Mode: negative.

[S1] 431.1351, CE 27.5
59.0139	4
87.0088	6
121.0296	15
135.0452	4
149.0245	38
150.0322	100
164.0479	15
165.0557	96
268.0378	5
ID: Ion formula probably C22H23O9-.
Assigned peaks: 165.0557 C9H9O3-; 164.0479 C9H8O3-•; 150.0322 C8H6O3-•; 149.0245 C8H5O3-; 135.0452 C8H7O2-; 121.0296 C7H5O2-; 87.0088 C3H3O3-; 59.0139 C2H3O2-

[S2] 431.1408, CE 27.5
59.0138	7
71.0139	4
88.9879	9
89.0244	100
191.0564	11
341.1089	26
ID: Ion formula probably C15H27O14-.
Assigned peaks: 341.1089 C12H21O11- (C3H6O3 lost); 191.0564 C7H11O6-; 89.0244 C3H5O3-; 88.9879 C2HO4-; 71.0139 C3H3O2-; 59.0138 C2H3O2-

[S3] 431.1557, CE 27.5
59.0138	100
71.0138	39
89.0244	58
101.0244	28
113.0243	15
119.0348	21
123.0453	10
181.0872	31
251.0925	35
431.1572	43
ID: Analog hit: 12:4+3O fatty acyl hexoside | O=C(O)CC1CCC(=O)C1CC=CCCOC1OC(CO)C(O)C(O)C1O | [M-H]- | delta +43.9898 | +CO2. (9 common, 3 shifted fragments) Ion C19H27O11-, neutral C19H28O11. Probably a carboxyl group added; the site is not known. The formula is firmer than the structure.
Assigned peaks: 431.1572 C19H27O11- precursor; 251.0925 C13H15O5-; 119.0348 C4H7O4-; 113.0243 C5H5O3-; 101.0244 C4H5O3-; 89.0244 C3H5O3-; 71.0138 C3H3O2-; 59.0138 C2H3O2-

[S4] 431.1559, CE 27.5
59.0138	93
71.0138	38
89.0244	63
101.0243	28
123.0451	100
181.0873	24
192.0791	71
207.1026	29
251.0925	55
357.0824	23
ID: Likely formula C19H28O11 ([M-H]-, ion C19H27O11-).
Assigned peaks: 357.0824 C15H17O10- (C4H10O lost); 251.0925 C13H15O5-; 207.1026 C12H15O3-; 192.0791 C11H12O3-•; 181.0873 C10H13O3-; 123.0451 C7H7O2-; 101.0243 C4H5O3-; 89.0244 C3H5O3-; 71.0138 C3H3O2-; 59.0138 C2H3O2-

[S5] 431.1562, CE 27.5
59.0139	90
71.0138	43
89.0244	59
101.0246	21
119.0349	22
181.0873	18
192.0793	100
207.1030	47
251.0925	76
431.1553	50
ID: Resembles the [M-H]- spectrum of 12:4+3O fatty acyl hexoside (O=C(O)CC1CCC(=O)C1CC=CCCOC1OC(CO)C(O)C(O)C1O, m/z 387.1661); the precursor differs by +CO2. (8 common, 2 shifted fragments) Likely C19H28O11, observed as [M-H]-. The link is tentative. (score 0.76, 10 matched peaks).
Assigned peaks: 431.1553 C19H27O11- precursor; 251.0925 C13H15O5-; 207.1030 C12H15O3-; 119.0349 C4H7O4-; 101.0246 C4H5O3-; 89.0244 C3H5O3-; 71.0138 C3H3O2-; 59.0139 C2H3O2-

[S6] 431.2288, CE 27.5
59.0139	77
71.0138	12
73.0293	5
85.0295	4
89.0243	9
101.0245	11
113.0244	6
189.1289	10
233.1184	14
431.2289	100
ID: Composition C21H35O9-; not identified further.
Assigned peaks: 431.2289 C21H35O9- precursor; 233.1184 C14H17O3-; 189.1289 C13H17O-; 113.0244 C5H5O3-; 101.0245 C4H5O3-; 89.0243 C3H5O3-; 85.0295 C4H5O2-; 73.0293 C3H5O2-; 71.0138 C3H3O2-; 59.0139 C2H3O2-

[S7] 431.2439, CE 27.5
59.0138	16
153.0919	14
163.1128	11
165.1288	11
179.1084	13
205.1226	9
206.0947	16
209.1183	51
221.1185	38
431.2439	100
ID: Composition C25H35O6-; not identified further.
Assigned peaks: 431.2439 C25H35O6- precursor; 221.1185 C13H17O3-; 209.1183 C12H17O3-; 206.0947 C12H14O3-•; 205.1226 C13H17O2-; 179.1084 C11H15O2-; 165.1288 C11H17O-; 163.1128 C11H15O-; 153.0919 C9H13O2-; 59.0138 C2H3O2-

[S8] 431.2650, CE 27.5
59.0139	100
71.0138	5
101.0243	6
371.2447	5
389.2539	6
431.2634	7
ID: Composition C22H39O8-; not identified further.
Assigned peaks: 431.2634 C22H39O8- precursor; 389.2539 C20H37O7- (C2H2O lost); 371.2447 C20H35O6- (C2H4O2 lost); 101.0243 C4H5O3-; 71.0138 C3H3O2-; 59.0139 C2H3O2-

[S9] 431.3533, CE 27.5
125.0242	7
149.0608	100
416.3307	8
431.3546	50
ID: Likely formula C28H48O3 ([M-H]-, ion C28H47O3-). Class: Prenol lipids.
Candidates for C28H48O3 [M-H]-, with the chance of each: 13'-Hydroxy-gamma-tocopherol, Cc1c(O)cc2c(c1C)OC(C)(CCCC(C)CCCC(C)CCCC(C)CO)CC2, p=0.28; something else, p=0.72
Assigned peaks: 431.3546 C28H47O3- precursor; 149.0608 C9H9O2-; 125.0242 C6H5O3-

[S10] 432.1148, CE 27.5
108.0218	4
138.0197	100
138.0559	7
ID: Likely formula C17H23NO12 ([M-H]-, ion C17H22NO12-).
Candidates for C17H23NO12 [M-H]-, with the chance of each: O=[N+]([O-])c1ccc(OC2OC(COC3OCC(O)C(O)C3O)C(O)C(O)C2O)cc1, p=0.46; O=[N+]([O-])c1ccc(OC2OC(COC3OC(CO)C(O)C3O)C(O)C(O)C2O)cc1, p=0.08; O=[N+]([O-])c1ccc(OC2OC(COC3OCC(O)(CO)C3O)C(O)C(O)C2O)cc1 (in silico), p=0.04; something else, p=0.42
Assigned peaks: 138.0559 C7H8NO2-; 138.0197 C6H4NO3-

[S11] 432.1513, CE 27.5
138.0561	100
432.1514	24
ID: Likely formula C18H27NO11 ([M-H]-, ion C18H26NO11-).
Assigned peaks: 432.1514 C18H26NO11- precursor; 138.0561 C7H8NO2-

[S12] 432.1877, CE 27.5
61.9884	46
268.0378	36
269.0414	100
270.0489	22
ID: No confident match or formula.

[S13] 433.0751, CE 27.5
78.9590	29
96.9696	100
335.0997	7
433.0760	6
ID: Likely formula C13H23O14P ([M-H]-, ion C13H22O14P-). Class: Organooxygen compounds.
Candidates for C13H23O14P [M-H]-, with the chance of each: O=C(O)C1(O)CC(O)C(OC2OC(CO)C(O)C(O)C2O)C(OP(=O)(O)O)C1 (in silico), p=0.10; something else, p=0.90
Assigned peaks: 433.0760 C13H22O14P- precursor; 335.0997 C13H19O10- (H3PO4 lost); 96.9696 H2O4P-; 78.9590 O3P-

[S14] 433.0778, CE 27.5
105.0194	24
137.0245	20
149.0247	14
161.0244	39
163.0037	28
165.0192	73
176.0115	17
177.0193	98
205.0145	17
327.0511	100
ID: Likely formula C20H18O11 ([M-H]-, ion C20H17O11-).
Assigned peaks: 327.0511 C17H11O7-; 177.0193 C9H5O4-; 165.0192 C8H5O4-; 161.0244 C9H5O3-; 149.0247 C8H5O3-; 137.0245 C7H5O3-; 105.0194 C3H5O4-

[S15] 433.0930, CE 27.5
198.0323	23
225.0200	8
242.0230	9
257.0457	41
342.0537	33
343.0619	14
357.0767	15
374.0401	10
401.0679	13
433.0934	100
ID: Likely formula C24H18O8 ([M-H]-, ion C24H17O8-).
Candidates for C24H18O8 [M-H]-, with the chance of each: COc1ccc(-c2cc(=O)c3c(O)cc(O)c(-c4cc(C(=O)O)ccc4OC)c3o2)cc1, p=0.42; something else, p=0.58
Assigned peaks: 433.0934 C24H17O8- precursor; 401.0679 C23H13O7- (CH4O lost); 357.0767 C22H13O5- (C2H4O3 lost); 343.0619 C21H11O5- (C3H6O3 lost); 257.0457 C14H9O5-

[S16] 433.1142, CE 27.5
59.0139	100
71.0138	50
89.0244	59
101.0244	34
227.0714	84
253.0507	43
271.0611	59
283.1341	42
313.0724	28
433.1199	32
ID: Likely formula C21H22O10 ([M-H]-, ion C21H21O10-).
Assigned peaks: 313.0724 C17H13O6-; 283.1341 C18H19O3-; 271.0611 C15H11O5-; 253.0507 C15H9O4-; 227.0714 C14H11O3-; 101.0244 C4H5O3-; 89.0244 C3H5O3-; 71.0138 C3H3O2-; 59.0139 C2H3O2-

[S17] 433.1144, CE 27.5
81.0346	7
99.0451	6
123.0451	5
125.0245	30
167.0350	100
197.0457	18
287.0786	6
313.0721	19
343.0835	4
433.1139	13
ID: Likely formula C21H22O10 ([M-H]-, ion C21H21O10-).
Assigned peaks: 433.1139 C21H21O10- precursor; 343.0835 C18H15O7- (C3H6O3 lost); 313.0721 C17H13O6-; 197.0457 C9H9O5-; 167.0350 C8H7O4-; 125.0245 C6H5O3-; 123.0451 C7H7O2-; 99.0451 C5H7O2-; 81.0346 C5H5O-

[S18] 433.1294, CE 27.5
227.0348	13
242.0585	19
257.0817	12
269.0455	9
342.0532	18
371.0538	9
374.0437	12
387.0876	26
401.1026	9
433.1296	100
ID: Composition C25H21O7-; not identified further.
Assigned peaks: 433.1296 C25H21O7- precursor; 401.1026 C24H17O6- (CH4O lost); 387.0876 C23H15O6- (C2H6O lost); 269.0455 C15H9O5-; 257.0817 C15H13O4-; 242.0585 C14H10O4-•; 227.0348 C13H7O4-

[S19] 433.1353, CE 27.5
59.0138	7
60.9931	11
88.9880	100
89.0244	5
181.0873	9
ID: Composition C18H25O12-; not identified further. Class: Prenol lipids.
Assigned peaks: 181.0873 C10H13O3-; 89.0244 C3H5O3-; 88.9880 C2HO4-; 60.9931 CHO3-; 59.0138 C2H3O2-

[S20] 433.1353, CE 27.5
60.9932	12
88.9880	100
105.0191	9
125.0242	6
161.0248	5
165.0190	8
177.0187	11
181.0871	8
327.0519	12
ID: Composition C18H25O12-; not identified further.
Assigned peaks: 181.0871 C10H13O3-; 177.0187 C9H5O4-; 165.0190 C8H5O4-; 161.0248 C9H5O3-; 125.0242 C6H5O3-; 105.0191 C3H5O4-; 88.9880 C2HO4-; 60.9932 CHO3-

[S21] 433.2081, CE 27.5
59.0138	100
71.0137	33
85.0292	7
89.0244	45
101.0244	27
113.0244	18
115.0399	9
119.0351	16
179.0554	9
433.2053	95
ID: C19H32O8, [M+HCOO]-: icariside B5 or an isomer (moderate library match). CC1=CC(=O)CC(C)(C)C1(O)CCC(C)OC1OC(CO)C(O)C(O)C1O. Class: Lipids and lipid-like molecules / Fatty Acyls.
Assigned peaks: 433.2053 C20H33O10- precursor; 179.0554 C6H11O6-; 119.0351 C4H7O4-; 113.0244 C5H5O3-; 101.0244 C4H5O3-; 89.0244 C3H5O3-; 85.0292 C4H5O2-; 71.0137 C3H3O2-; 59.0138 C2H3O2-

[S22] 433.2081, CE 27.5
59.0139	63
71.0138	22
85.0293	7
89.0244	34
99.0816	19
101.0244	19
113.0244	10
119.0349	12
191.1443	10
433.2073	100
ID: Likely formula C20H34O10 ([M-H]-, ion C20H33O10-).
Assigned peaks: 433.2073 C20H33O10- precursor; 191.1443 C13H19O-; 119.0349 C4H7O4-; 113.0244 C5H5O3-; 101.0244 C4H5O3-; 99.0816 C6H11O-; 89.0244 C3H5O3-; 85.0293 C4H5O2-; 71.0138 C3H3O2-; 59.0139 C2H3O2-

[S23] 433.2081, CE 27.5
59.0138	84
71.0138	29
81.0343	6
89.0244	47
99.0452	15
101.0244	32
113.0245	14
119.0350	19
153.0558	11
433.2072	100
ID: Likely formula C20H34O10 ([M-H]-, ion C20H33O10-).
Assigned peaks: 433.2072 C20H33O10- precursor; 153.0558 C8H9O3-; 119.0350 C4H7O4-; 113.0245 C5H5O3-; 101.0244 C4H5O3-; 99.0452 C5H7O2-; 89.0244 C3H5O3-; 81.0343 C5H5O-; 71.0138 C3H3O2-; 59.0138 C2H3O2-

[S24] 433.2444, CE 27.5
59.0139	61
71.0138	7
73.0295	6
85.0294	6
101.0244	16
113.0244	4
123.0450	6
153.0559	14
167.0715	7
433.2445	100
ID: Composition C21H37O9-; not identified further.
Assigned peaks: 433.2445 C21H37O9- precursor; 167.0715 C9H11O3-; 153.0559 C8H9O3-; 123.0450 C7H7O2-; 113.0244 C5H5O3-; 101.0244 C4H5O3-; 85.0294 C4H5O2-; 73.0295 C3H5O2-; 71.0138 C3H3O2-; 59.0139 C2H3O2-

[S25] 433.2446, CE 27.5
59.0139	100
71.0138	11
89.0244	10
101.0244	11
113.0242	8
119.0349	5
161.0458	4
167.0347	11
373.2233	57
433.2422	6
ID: Composition C21H37O9-; not identified further.
Assigned peaks: 433.2422 C21H37O9- precursor; 373.2233 C19H33O7- (C2H4O2 lost); 167.0347 C8H7O4-; 161.0458 C6H9O5-; 119.0349 C4H7O4-; 113.0242 C5H5O3-; 101.0244 C4H5O3-; 89.0244 C3H5O3-; 71.0138 C3H3O2-; 59.0139 C2H3O2-

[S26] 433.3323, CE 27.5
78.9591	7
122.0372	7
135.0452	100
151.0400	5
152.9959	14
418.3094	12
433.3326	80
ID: Likely formula C27H46O4 ([M-H]-, ion C27H45O4-). Class: Prenol lipids.
Candidates for C27H46O4 [M-H]-, with the chance of each: Cc1cc(O)cc2c1OC(C)(CCCC(C)CCCC(C)CCCC(CO)CO)CC2, p=0.16; Cc1cc(O)cc2c1OC(C)(CCCC(C)CCCC(C)CCC(O)C(C)(C)O)CC2 (in silico), p=0.12; something else, p=0.72
Assigned peaks: 433.3326 C27H45O4- precursor; 418.3094 C26H42O4-•; 151.0400 C8H7O3-; 135.0452 C8H7O2-

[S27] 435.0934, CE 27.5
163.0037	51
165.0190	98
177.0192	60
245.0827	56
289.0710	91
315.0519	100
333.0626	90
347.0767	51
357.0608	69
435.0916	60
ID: Likely formula C20H20O11 ([M-H]-, ion C20H19O11-). Class: Flavonoids.
Assigned peaks: 435.0916 C20H19O11- precursor; 347.0767 C17H15O8- (C3H4O3 lost); 333.0626 C16H13O8-; 315.0519 C16H11O7-; 245.0827 C14H13O4-; 177.0192 C9H5O4-; 165.0190 C8H5O4-

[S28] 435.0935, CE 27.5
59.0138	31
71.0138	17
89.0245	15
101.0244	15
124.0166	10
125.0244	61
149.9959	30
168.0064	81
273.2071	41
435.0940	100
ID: Likely formula C20H20O11 ([M-H]-, ion C20H19O11-).
Assigned peaks: 435.0940 C20H19O11- precursor; 168.0064 C7H4O5-•; 125.0244 C6H5O3-; 124.0166 C6H4O3-•; 101.0244 C4H5O3-; 89.0245 C3H5O3-; 71.0138 C3H3O2-; 59.0138 C2H3O2-

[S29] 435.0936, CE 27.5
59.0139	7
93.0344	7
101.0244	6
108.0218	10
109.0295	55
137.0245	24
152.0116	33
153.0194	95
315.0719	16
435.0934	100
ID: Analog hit: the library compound | COc1cc(C(=O)O)ccc1OC1OC(COC(=O)c2ccc(O)c(O)c2)C(O)C(O)C1O | [M-H]- | delta -30.0106 | -CH2O. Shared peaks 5, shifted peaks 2. Ion C20H19O11-, neutral C20H20O11. The link is tentative. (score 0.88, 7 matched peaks).
Assigned peaks: 435.0934 C20H19O11- precursor; 153.0194 C7H5O4-; 152.0116 C7H4O4-•; 137.0245 C7H5O3-; 109.0295 C6H5O2-; 108.0218 C6H4O2-•; 93.0344 C6H5O-

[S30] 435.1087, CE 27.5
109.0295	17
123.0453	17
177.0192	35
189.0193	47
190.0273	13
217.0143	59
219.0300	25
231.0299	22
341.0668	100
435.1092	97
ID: Composition C24H19O8-; not identified further. Class: Flavonoids.
Assigned peaks: 435.1092 C24H19O8- precursor; 341.0668 C18H13O7- (C6H6O lost); 231.0299 C12H7O5-; 219.0300 C11H7O5-; 190.0273 C10H6O4-•; 177.0192 C9H5O4-; 123.0453 C7H7O2-; 109.0295 C6H5O2-

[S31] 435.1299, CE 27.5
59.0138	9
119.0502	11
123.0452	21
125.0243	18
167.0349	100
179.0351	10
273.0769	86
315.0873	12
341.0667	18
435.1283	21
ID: Putatively Phloridzin (C21H24O10, [M-H]-): O=C(CCc1ccc(O)cc1)c1c(O)cc(O)cc1OC1OC(CO)C(O)C(O)C1O Regioisomers cannot be ruled out by MS2.
Assigned peaks: 435.1283 C21H23O10- precursor; 273.0769 C15H13O5-; 179.0351 C9H7O4-; 167.0349 C8H7O4-; 125.0243 C6H5O3-; 123.0452 C7H7O2-; 119.0502 C8H7O-

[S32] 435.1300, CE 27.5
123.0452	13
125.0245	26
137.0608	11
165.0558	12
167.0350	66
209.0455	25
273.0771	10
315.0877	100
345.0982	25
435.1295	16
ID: Nothofagin, C21H24O10, [M-H]-, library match (level 2). SMILES O=C(CCc1ccc(O)cc1)c1c(O)cc(O)c(C2OC(CO)C(O)C(O)C2O)c1O. Compound class: Linear 1,3-diarylpropanoids.
Assigned peaks: 435.1295 C21H23O10- precursor; 345.0982 C18H17O7- (C3H6O3 lost); 315.0877 C17H15O6-; 273.0771 C15H13O5-; 209.0455 C10H9O5-; 167.0350 C8H7O4-; 165.0558 C9H9O3-; 137.0608 C8H9O2-; 125.0245 C6H5O3-; 123.0452 C7H7O2-

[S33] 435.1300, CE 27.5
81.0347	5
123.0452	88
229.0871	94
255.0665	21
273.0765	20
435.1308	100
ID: Likely formula C21H24O10 ([M-H]-, ion C21H23O10-). Class: Stilbenes.
Assigned peaks: 435.1308 C21H23O10- precursor; 273.0765 C15H13O5-; 255.0665 C15H11O4-; 229.0871 C14H13O3-; 123.0452 C7H7O2-; 81.0347 C5H5O-

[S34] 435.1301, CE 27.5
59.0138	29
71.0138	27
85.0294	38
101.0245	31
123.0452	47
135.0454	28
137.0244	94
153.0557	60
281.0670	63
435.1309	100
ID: Composition C21H23O10-; not identified further.
Assigned peaks: 435.1309 C21H23O10- precursor; 281.0670 C13H13O7-; 153.0557 C8H9O3-; 137.0244 C7H5O3-; 135.0454 C8H7O2-; 123.0452 C7H7O2-; 101.0245 C4H5O3-; 85.0294 C4H5O2-; 71.0138 C3H3O2-; 59.0138 C2H3O2-

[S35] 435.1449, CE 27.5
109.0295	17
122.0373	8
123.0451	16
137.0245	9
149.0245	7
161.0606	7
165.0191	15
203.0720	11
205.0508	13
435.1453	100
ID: Likely formula C25H24O7 ([M-H]-, ion C25H23O7-).
Candidates for C25H24O7 [M-H]-, with the chance of each: O=C(O)C(CCc1ccccc1)c1cc(O)c2c(c1)OC(c1ccc(O)c(O)c1)C(O)C2, p=0.14; O=C(CCCc1ccccc1)Oc1cc(O)c2c(c1)OC(c1ccc(O)c(O)c1)C(O)C2, p=0.08; something else, p=0.78
Assigned peaks: 435.1453 C25H23O7- precursor; 205.0508 C11H9O4-; 203.0720 C12H11O3-; 165.0191 C8H5O4-; 161.0606 C10H9O2-; 149.0245 C8H5O3-; 137.0245 C7H5O3-; 123.0451 C7H7O2-; 122.0373 C7H6O2-•; 109.0295 C6H5O2-

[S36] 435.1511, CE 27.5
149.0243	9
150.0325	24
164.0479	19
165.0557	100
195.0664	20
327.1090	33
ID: Composition C18H27O12-; not identified further.
Assigned peaks: 327.1090 C15H19O8-; 195.0664 C10H11O4-; 165.0557 C9H9O3-; 164.0479 C9H8O3-•; 150.0325 C8H6O3-•; 149.0243 C8H5O3-

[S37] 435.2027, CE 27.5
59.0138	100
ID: Composition C23H31O8-; not identified further.
Assigned peaks: 59.0138 C2H3O2-

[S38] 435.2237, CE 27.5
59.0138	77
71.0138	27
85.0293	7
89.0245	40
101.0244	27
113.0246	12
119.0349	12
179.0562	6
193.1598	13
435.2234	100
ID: Composition C20H35O10-; not identified further.
Assigned peaks: 435.2234 C20H35O10- precursor; 193.1598 C13H21O-; 179.0562 C6H11O6-; 119.0349 C4H7O4-; 113.0246 C5H5O3-; 101.0244 C4H5O3-; 89.0245 C3H5O3-; 85.0293 C4H5O2-; 71.0138 C3H3O2-; 59.0138 C2H3O2-

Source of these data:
Organism listed for the study: Taxus wallichiana var. chinensis
MS platform: Q Exactive
Dataset: Reference metabolome of Taxus wallichiana var. chinensis, several tissues, redundant spectra removed
